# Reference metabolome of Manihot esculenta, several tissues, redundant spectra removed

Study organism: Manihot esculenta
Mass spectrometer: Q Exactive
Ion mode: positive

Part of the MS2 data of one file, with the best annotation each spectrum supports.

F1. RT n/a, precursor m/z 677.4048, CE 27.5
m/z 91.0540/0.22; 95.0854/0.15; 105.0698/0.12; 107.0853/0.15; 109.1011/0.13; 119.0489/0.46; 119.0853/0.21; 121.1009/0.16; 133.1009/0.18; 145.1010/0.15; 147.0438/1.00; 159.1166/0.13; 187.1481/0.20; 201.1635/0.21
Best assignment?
Likely formula C41H56O8 ([M+H]+, ion C41H57O8+). (p = 0.95).
Peak assignments: 201.1635: C15H21+; 187.1481: C14H19+; 159.1166: C12H15+; 147.0438: C9H7O2+; 145.1010: C11H13+; 133.1009: C10H13+; 121.1009: C9H13+; 119.0853: C9H11+; 119.0489: C8H7O+; 109.1011: C8H13+; 107.0853: C8H11+; 105.0698: C8H9+; 95.0854: C7H11+; 91.0540: C7H7+

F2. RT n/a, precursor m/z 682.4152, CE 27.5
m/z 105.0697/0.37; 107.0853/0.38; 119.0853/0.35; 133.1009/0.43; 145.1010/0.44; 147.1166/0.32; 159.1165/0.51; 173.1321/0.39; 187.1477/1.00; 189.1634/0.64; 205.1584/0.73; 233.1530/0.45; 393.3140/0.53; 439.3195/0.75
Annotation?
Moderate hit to Ilexsaponin A1, CC1CCC2(C(=O)OC3OC(CO)C(O)C(O)C3O)CCC3(C)C(=CCC4C5(C)CCC(O)C(C)(C(=O)O)C5CCC43C)C2C1(C)O; C36H56O11 as [M+NH4]+. The formula is firmer than the structure. The spectrum does not separate it from Ilexhainanoside D (CC1(C)CCC2(C(=O)OC3OC(CO)C(O)C(O)C3O)CCC3(C)C(=CCC4C5(C)CCC(O)C(C)(C(=O)O)C5CCC43C)C2C1O). Belongs to Lipids and lipid-like molecules > Prenol lipids.
Peak assignments: 189.1634: C14H21+; 187.1477: C14H19+; 173.1321: C13H17+; 159.1165: C12H15+; 147.1166: C11H15+; 145.1010: C11H13+; 133.1009: C10H13+; 119.0853: C9H11+; 107.0853: C8H11+; 105.0697: C8H9+

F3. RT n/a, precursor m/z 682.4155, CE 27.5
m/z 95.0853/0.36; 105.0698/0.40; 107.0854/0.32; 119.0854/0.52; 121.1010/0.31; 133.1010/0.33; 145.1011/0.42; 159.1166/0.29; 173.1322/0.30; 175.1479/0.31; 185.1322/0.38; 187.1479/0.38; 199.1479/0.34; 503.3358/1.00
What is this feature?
The ion is C36H60NO11+. Class: Prenol lipids. (p = 1.00).
Peak assignments: 503.3358: C30H47O6+ loss of C6H13NO5; 199.1479: C15H19+; 187.1479: C14H19+; 185.1322: C14H17+; 175.1479: C13H19+; 173.1322: C13H17+; 159.1166: C12H15+; 145.1011: C11H13+; 133.1010: C10H13+; 121.1010: C9H13+; 119.0854: C9H11+; 107.0854: C8H11+; 105.0698: C8H9+; 95.0853: C7H11+

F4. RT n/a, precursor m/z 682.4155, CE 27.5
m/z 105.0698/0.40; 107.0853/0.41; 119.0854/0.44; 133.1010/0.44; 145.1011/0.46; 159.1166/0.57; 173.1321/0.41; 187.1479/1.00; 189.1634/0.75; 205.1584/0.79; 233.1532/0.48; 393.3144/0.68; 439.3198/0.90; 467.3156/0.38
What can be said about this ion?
The ion is C36H60NO11+. (p = 1.00).
Peak assignments: 439.3198: C29H43O3+; 393.3144: C28H41O+; 233.1532: C15H21O2+; 205.1584: C14H21O+; 189.1634: C14H21+; 187.1479: C14H19+; 173.1321: C13H17+; 159.1166: C12H15+; 145.1011: C11H13+; 133.1010: C10H13+; 119.0854: C9H11+; 107.0853: C8H11+; 105.0698: C8H9+

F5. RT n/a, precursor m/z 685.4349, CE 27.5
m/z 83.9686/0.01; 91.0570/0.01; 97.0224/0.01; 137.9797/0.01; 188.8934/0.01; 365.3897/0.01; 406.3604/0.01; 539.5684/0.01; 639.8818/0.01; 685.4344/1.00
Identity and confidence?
Unassigned.

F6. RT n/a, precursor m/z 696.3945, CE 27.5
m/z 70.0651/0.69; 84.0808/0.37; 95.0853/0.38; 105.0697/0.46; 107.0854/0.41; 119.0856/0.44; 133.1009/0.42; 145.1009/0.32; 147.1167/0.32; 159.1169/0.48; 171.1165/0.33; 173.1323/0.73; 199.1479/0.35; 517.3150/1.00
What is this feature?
The ion is C36H58NO12+. (p = 1.00).
Peak assignments: 517.3150: C30H45O7+ loss of C6H13NO5; 199.1479: C15H19+; 173.1323: C13H17+; 171.1165: C13H15+; 159.1169: C12H15+; 147.1167: C11H15+; 145.1009: C11H13+; 133.1009: C10H13+; 119.0856: C9H11+; 107.0854: C8H11+; 105.0697: C8H9+; 95.0853: C7H11+

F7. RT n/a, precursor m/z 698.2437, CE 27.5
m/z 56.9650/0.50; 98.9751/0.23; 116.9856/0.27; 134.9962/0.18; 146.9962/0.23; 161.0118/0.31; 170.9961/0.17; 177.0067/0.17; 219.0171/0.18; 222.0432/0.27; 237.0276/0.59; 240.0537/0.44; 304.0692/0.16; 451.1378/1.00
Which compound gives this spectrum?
No confident match or formula.

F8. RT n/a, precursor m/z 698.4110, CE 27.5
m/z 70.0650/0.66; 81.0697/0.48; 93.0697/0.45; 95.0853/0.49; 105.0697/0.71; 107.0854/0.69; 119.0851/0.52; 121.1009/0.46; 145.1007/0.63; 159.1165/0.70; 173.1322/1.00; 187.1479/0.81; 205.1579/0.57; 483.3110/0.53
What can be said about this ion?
The ion is C36H60NO12+. (p = 1.00).
Peak assignments: 205.1579: C14H21O+; 187.1479: C14H19+; 173.1322: C13H17+; 159.1165: C12H15+; 145.1007: C11H13+; 121.1009: C9H13+; 119.0851: C9H11+; 107.0854: C8H11+; 105.0697: C8H9+; 95.0853: C7H11+; 93.0697: C7H9+; 81.0697: C6H9+
